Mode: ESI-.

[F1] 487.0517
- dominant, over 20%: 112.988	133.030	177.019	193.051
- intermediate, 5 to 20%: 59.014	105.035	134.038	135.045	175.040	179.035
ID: Best formula C22H16O13 as [M-H]-; not identified further. Energy setting: 27.5.
Fragment ions: m/z 193.051 C10H9O4-; m/z 179.035 C9H7O4-; m/z 177.019 C9H5O4-; m/z 175.040 C10H7O3-; m/z 135.045 C8H7O2-; m/z 134.038 C8H6O2-•; m/z 133.030 C8H5O2-; m/z 112.988 C4HO4-; m/z 105.035 C7H5O-; m/z 59.014 C2H3O2-

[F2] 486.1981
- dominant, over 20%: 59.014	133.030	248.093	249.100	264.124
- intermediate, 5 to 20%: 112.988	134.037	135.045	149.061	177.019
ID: Ion formula probably C22H32NO11-. (p = 0.58). Energy setting: 27.5.
Fragment ions: m/z 264.124 C14H18NO4-; m/z 249.100 C13H15NO4-•; m/z 248.093 C13H14NO4-; m/z 177.019 C9H5O4-; m/z 149.061 C9H9O2-; m/z 135.045 C8H7O2-; m/z 133.030 C8H5O2-; m/z 112.988 C4HO4-; m/z 59.014 C2H3O2-

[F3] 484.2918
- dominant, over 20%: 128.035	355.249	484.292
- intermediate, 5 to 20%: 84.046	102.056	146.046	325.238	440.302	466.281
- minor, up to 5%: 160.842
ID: Ion formula C25H42NO8-; adduct and structure open. (p = 1.00). Energy setting: 27.5.
Fragment ions: m/z 484.292 C25H42NO8- (precursor); m/z 466.281 C25H40NO7- loss of H2O; m/z 440.302 C24H42NO6- loss of CO2; m/z 355.249 C20H35O5-; m/z 325.238 C19H33O4-; m/z 146.046 C5H8NO4-; m/z 128.035 C5H6NO3-; m/z 102.056 C4H8NO2-; m/z 84.046 C4H6NO-

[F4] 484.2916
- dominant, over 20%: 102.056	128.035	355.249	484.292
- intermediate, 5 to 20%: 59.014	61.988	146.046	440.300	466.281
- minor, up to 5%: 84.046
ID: Ion formula C25H42NO8-; adduct and structure open. (p = 1.00). Energy setting: 27.5.
Fragment ions: m/z 484.292 C25H42NO8- (precursor); m/z 466.281 C25H40NO7- loss of H2O; m/z 355.249 C20H35O5-; m/z 146.046 C5H8NO4-; m/z 128.035 C5H6NO3-; m/z 102.056 C4H8NO2-; m/z 84.046 C4H6NO-; m/z 59.014 C2H3O2-

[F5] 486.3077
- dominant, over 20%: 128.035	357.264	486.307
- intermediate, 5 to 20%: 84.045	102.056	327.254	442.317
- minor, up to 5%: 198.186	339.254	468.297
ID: Ion formula C25H44NO8-; adduct and structure open. Class: Carboxylic acids and derivatives. (p = 0.99). Energy setting: 27.5.
Fragment ions: m/z 486.307 C25H44NO8- (precursor); m/z 468.297 C25H42NO7- loss of H2O; m/z 442.317 C24H44NO6- loss of CO2; m/z 357.264 C20H37O5-; m/z 339.254 C20H35O4-; m/z 327.254 C19H35O4-; m/z 198.186 C12H24NO-; m/z 128.035 C5H6NO3-; m/z 102.056 C4H8NO2-; m/z 84.045 C4H6NO-

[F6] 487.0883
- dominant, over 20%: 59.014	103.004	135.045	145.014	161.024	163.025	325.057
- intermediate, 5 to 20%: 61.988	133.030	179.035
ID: Ion formula C23H19O12-; adduct and structure open. Class: Carboxylic acids and derivatives. (p = 1.00). Energy setting: 27.5.
Fragment ions: m/z 325.057 C14H13O9-; m/z 179.035 C9H7O4-; m/z 163.025 C5H7O6-; m/z 161.024 C9H5O3-; m/z 145.014 C5H5O5-; m/z 135.045 C8H7O2-; m/z 133.030 C8H5O2-; m/z 103.004 C3H3O4-; m/z 59.014 C2H3O2-

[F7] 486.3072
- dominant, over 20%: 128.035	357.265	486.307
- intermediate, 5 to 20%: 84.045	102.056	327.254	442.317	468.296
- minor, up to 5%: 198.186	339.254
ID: Ion formula C25H44NO8-; adduct and structure open. Class: Carboxylic acids and derivatives. (p = 0.99). Energy setting: 27.5.
Fragment ions: m/z 486.307 C25H44NO8- (precursor); m/z 468.296 C25H42NO7- loss of H2O; m/z 442.317 C24H44NO6- loss of CO2; m/z 357.265 C20H37O5-; m/z 339.254 C20H35O4-; m/z 327.254 C19H35O4-; m/z 198.186 C12H24NO-; m/z 128.035 C5H6NO3-; m/z 102.056 C4H8NO2-; m/z 84.045 C4H6NO-

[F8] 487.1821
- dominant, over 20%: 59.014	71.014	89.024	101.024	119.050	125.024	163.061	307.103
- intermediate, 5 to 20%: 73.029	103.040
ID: Ion formula C22H31O12-; adduct and structure open. (p = 1.00). Energy setting: 27.5.
Fragment ions: m/z 307.103 C12H19O9-; m/z 163.061 C6H11O5-; m/z 125.024 C6H5O3-; m/z 119.050 C8H7O-; m/z 103.040 C4H7O3-; m/z 101.024 C4H5O3-; m/z 89.024 C3H5O3-; m/z 73.029 C3H5O2-; m/z 71.014 C3H3O2-; m/z 59.014 C2H3O2-

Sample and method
Organism listed for the study: Sagittaria trifolia
Acquired on: Q Exactive
Title: Reference metabolome of Sagittaria trifolia, several tissues, redundant spectra removed
